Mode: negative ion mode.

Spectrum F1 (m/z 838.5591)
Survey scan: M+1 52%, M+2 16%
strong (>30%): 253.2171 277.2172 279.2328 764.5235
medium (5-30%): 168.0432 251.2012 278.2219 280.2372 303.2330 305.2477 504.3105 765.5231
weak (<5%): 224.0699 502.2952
Level 3: PC 18:2_18:3 | C44H78NO8P | [M+CH3COO]-. RT 8.3 min. CE 30.
Peaks:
168.0432: C4H11NO4P-
224.0699: C7H15NO5P-
251.2012: C16H27O2-
253.2171: C16H29O2-
277.2172: C18H29O2-
279.2328: C18H31O2-
303.2330: C20H31O2-
305.2477: C20H33O2-
504.3105: C25H47NO7P-
764.5235: C43H75NO8P- (loss of C3H6O2)

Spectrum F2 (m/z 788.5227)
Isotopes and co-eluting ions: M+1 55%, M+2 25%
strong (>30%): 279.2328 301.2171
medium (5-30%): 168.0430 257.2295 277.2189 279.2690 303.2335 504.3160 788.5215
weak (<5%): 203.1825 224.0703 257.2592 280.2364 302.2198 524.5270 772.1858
C45H75NO8P-; most likely C45H76NO8P as [M-H]-. No structure assigned. Likely class: Glycerophospholipids. RT 8.3 min. CE 30.
Chance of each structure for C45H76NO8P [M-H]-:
CCC=CCC=CCC=CCC=CCC=CCCCC(=O)OC(COC(=O)CCCCCCCC=CCC=CCCCCC)COP(=O)(O)OCCN(C)C (0.43)
CCC=CCC=CCC=CCC=CCC=CCCCC(=O)OCC(COP(=O)(O)OCCN(C)C)OC(=O)CCCCCCCC=CCC=CCCCCC (0.27)
none of these (0.30)
Peaks:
168.0430: C4H11NO4P-
279.2328: C18H31O2-
279.2690: C19H35O-
301.2171: C20H29O2-
303.2335: C20H31O2-
788.5215: C45H75NO8P- (precursor)

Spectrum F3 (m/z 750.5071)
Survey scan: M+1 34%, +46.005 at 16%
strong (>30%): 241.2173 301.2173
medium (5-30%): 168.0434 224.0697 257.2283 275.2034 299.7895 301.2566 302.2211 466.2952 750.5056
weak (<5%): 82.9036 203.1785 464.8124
C42H73NO8P-; most likely C42H74NO8P as [M-H]-. No structure assigned. Likely class: Glycerophospholipids. RT 8.4 min. CE 30.
Chance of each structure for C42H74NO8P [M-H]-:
PE-NMe2(15:0/20:5(5Z,8Z,11Z,14Z,17Z)), CCC=CCC=CCC=CCC=CCC=CCCCC(=O)OC(COC(=O)CCCCCCCCCCCCCC)COP(=O)(O)OCCN(C)C (0.24)
PE-NMe2(20:5(5Z,8Z,11Z,14Z,17Z)/15:0), CCC=CCC=CCC=CCC=CCC=CCCCC(=O)OCC(COP(=O)(O)OCCN(C)C)OC(=O)CCCCCCCCCCCCCC (0.23)
none of these (0.53)
Peaks:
168.0434: C4H11NO4P-
224.0697: C7H15NO5P-
241.2173: C15H29O2-
257.2283: C19H29-
301.2173: C20H29O2-
750.5056: C42H73NO8P- (precursor)

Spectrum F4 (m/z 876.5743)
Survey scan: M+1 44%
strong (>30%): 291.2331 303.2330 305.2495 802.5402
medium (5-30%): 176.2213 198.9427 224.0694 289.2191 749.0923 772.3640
Head-group and chain ions give phosphatidylcholine: PC 19:3_20:4, C47H80NO8P, [M+CH3COO]-. RT 8.4 min. CE 30.
Peaks:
224.0694: C7H15NO5P-
291.2331: C19H31O2-
303.2330: C20H31O2-
305.2495: C20H33O2-
802.5402: C46H77NO8P- (loss of C3H6O2)

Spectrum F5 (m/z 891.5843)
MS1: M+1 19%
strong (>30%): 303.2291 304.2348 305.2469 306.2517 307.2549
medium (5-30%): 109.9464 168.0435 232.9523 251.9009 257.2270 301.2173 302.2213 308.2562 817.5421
No annotation. RT 8.4 min. CE 30.

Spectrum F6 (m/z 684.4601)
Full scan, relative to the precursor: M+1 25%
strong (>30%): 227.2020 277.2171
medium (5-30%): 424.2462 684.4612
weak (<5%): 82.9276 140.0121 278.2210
Fragments are those of a phosphatidylethanolamine. Mass fits PE 14:0_18:3, C37H68NO8P, as [M-H]-. Double-bond positions are not determined. RT 8.4 min. CE 30.
Peaks:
227.2020: C14H27O2-
277.2171: C18H29O2-
424.2462: C19H39NO7P-
684.4612: C37H67NO8P- (precursor)

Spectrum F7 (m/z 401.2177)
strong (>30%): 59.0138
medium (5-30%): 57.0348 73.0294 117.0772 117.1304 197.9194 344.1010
Composition C20H33O8-; not identified further. RT 8.5 min. CE 30.
Peaks:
57.0348: C3H5O-
59.0138: C2H3O2-
73.0294: C3H5O2-

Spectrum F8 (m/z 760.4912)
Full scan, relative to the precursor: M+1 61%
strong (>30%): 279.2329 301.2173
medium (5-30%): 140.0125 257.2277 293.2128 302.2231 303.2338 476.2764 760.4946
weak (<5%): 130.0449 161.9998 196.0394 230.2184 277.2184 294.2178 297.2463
phosphatidylethanolamine; PE 18:2_20:5; C43H72NO8P; [M-H]-. RT 8.5 min. CE 30.
Peaks:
140.0125: C2H7NO4P-
257.2277: C19H29-
279.2329: C18H31O2-
293.2128: C18H29O3-
301.2173: C20H29O2-
303.2338: C20H31O2-
760.4946: C43H71NO8P- (precursor)

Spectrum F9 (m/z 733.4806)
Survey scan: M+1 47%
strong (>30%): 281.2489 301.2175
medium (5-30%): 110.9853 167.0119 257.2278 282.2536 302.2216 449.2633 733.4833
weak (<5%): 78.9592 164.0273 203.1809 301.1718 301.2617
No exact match. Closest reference: PE 38:6 ([M-H]- 762.5079), shifted by -29.0265 (-CH3N). Likely C42H71O8P, observed as [M-H]-. RT 8.5 min. CE 30.
Peaks:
78.9592: O3P-
110.9853: CH4O4P-
167.0119: C4H8O5P-
203.1809: C15H23-
257.2278: C19H29-
281.2489: C18H33O2-
301.2175: C20H29O2-
733.4833: C42H70O8P- (precursor)

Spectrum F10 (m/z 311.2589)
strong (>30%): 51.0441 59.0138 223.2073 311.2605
Composition C19H35O3-; not identified further. RT 8.6 min. CE 30.
Peaks:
59.0138: C2H3O2-
223.2073: C15H27O- (loss of C4H8O2)
311.2605: C19H35O3- (precursor)

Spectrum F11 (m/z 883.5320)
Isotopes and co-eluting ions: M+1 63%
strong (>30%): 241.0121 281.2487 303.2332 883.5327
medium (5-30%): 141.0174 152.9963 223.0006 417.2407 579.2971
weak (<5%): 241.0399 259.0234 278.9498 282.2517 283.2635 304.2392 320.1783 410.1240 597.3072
Level 3: PI 18:1_20:4 | C47H81O13P | [M-H]-. Chain lengths come from the fragments; sn-positions and double-bond positions are open. RT 8.6 min. CE 30.
Peaks:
152.9963: C3H6O5P-
223.0006: C6H8O7P-
241.0121: C6H10O8P-
281.2487: C18H33O2-
283.2635: C18H35O2-
303.2332: C20H31O2-
417.2407: C21H38O6P-
883.5327: C47H80O13P- (precursor)

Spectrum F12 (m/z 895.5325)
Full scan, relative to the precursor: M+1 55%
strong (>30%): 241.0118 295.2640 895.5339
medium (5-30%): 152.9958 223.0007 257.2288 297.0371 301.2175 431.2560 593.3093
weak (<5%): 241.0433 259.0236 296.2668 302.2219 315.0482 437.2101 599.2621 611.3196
Head-group and chain ions give phosphatidylinositol: PI 19:1_20:5, C48H81O13P, [M-H]-. Chain lengths come from the fragments; sn-positions and double-bond positions are open. RT 8.6 min. CE 30.
Peaks:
152.9958: C3H6O5P-
223.0007: C6H8O7P-
241.0118: C6H10O8P-
295.2640: C19H35O2-
297.0371: C9H14O9P-
301.2175: C20H29O2-
315.0482: C9H16O10P-
431.2560: C22H40O6P-
437.2101: C23H34O6P-
593.3093: C28H50O11P-
599.2621: C29H44O11P-
611.3196: C28H52O12P-
895.5339: C48H80O13P- (precursor)

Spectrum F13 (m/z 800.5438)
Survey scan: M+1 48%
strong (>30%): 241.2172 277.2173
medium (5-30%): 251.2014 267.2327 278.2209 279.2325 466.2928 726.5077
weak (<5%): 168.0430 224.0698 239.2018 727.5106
Fragments are those of a phosphatidylcholine. Mass fits PC 15:0_18:3, C41H76NO8P, as [M+CH3COO]-. RT 8.6 min. CE 30.
Peaks:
168.0430: C4H11NO4P-
241.2172: C15H29O2-
251.2014: C16H27O2-
267.2327: C17H31O2-
277.2173: C18H29O2-
279.2325: C18H31O2-
466.2928: C22H45NO7P-
726.5077: C40H73NO8P- (loss of C3H6O2)

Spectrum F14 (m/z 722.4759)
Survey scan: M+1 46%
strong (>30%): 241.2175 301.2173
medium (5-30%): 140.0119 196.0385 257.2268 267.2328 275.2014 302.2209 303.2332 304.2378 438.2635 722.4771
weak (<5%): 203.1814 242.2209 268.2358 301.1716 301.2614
[M-H]- of PE 15:0_20:5, C40H70NO8P (rule-based lipid annotation). Double-bond positions are not determined. RT 8.7 min. CE 30.
Peaks:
140.0119: C2H7NO4P-
196.0385: C5H11NO5P-
203.1814: C15H23-
241.2175: C15H29O2-
257.2268: C19H29-
267.2328: C17H31O2-
275.2014: C18H27O2-
301.2173: C20H29O2-
303.2332: C20H31O2-
438.2635: C20H41NO7P-
722.4771: C40H69NO8P- (precursor)

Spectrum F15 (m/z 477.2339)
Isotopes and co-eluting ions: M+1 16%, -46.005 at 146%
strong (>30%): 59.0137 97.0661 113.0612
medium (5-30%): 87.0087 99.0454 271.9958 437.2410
Best ion formula, uncertain: C22H37O11-. RT 8.7 min. CE 30.
Peaks:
59.0137: C2H3O2-
87.0087: C3H3O3-
97.0661: C6H9O-
99.0454: C5H7O2-
113.0612: C6H9O2-

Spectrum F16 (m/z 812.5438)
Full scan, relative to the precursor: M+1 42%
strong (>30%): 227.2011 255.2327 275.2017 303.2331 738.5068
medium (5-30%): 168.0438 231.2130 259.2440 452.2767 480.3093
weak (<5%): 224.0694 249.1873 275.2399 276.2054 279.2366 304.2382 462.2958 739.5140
Lipid: PC 34:4 (C42H76NO8P, [M+CH3COO]-). Only the total of carbons and double bonds is known. RT 8.7 min. CE 30.
Peaks:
168.0438: C4H11NO4P-
227.2011: C14H27O2-
255.2327: C16H31O2-
259.2440: C19H31-
275.2017: C18H27O2-
303.2331: C20H31O2-
480.3093: C23H47NO7P-
738.5068: C41H73NO8P- (loss of C3H6O2)

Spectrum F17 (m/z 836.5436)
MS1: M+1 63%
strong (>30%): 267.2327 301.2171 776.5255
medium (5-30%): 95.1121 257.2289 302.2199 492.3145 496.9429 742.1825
PC 17:1_20:5, C45H78NO8P, [M+HCOO]-; phosphatidylcholine by its class-specific fragments. Double-bond positions are not determined. RT 8.8 min. CE 30.
Peaks:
267.2327: C17H31O2-
301.2171: C20H29O2-
776.5255: C44H75NO8P- (loss of C2H4O2)

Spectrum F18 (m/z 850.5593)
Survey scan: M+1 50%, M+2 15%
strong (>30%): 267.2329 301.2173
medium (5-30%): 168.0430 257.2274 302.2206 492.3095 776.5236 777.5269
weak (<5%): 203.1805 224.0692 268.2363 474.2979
[M+CH3COO]- of PC 17:1_20:5, C45H78NO8P (rule-based lipid annotation). RT 8.9 min. CE 30.
Peaks:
168.0430: C4H11NO4P-
257.2274: C19H29-
267.2329: C17H31O2-
301.2173: C20H29O2-
492.3095: C24H47NO7P-
776.5236: C44H75NO8P- (loss of C3H6O2)

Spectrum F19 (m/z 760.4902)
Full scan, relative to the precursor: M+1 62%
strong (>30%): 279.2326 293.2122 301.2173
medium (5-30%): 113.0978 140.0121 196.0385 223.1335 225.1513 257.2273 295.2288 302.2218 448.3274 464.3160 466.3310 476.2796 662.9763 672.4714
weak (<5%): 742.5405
phosphatidylethanolamine; PE 18:2_20:5; C43H72NO8P; [M-H]-. RT 8.9 min. CE 30.
Peaks:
113.0978: C7H13O-
140.0121: C2H7NO4P-
196.0385: C5H11NO5P-
223.1335: C13H19O3-
257.2273: C19H29-
279.2326: C18H31O2-
293.2122: C18H29O3-
301.2173: C20H29O2-
464.3160: C30H42NO3-
466.3310: C23H49NO6P-

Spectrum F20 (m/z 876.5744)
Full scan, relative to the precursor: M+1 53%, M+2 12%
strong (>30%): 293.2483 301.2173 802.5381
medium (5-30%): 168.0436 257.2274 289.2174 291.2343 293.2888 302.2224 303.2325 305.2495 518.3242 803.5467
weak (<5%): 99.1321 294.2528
[M+CH3COO]- of PC 19:2_20:5, C47H80NO8P (rule-based lipid annotation). Double-bond positions are not determined. RT 8.9 min. CE 30.
Peaks:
168.0436: C4H11NO4P-
257.2274: C19H29-
289.2174: C19H29O2-
293.2483: C19H33O2-
301.2173: C20H29O2-
303.2325: C20H31O2-
518.3242: C26H49NO7P-
802.5381: C46H77NO8P- (loss of C3H6O2)

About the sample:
Sample origin: Caenorhabditis elegans
Acquired on: Thermo Orbitrap ID-X Tribrid
Preparation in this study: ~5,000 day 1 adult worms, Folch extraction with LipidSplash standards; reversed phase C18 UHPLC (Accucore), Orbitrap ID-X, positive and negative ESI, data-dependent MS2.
Medium: NGM plates with OP50, 51 mM NaCl
Time: day 1 adult
Method: negative mode lipidomics, C18
Genotype: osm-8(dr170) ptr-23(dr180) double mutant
Material: whole worms (day 1 adults)
Dataset: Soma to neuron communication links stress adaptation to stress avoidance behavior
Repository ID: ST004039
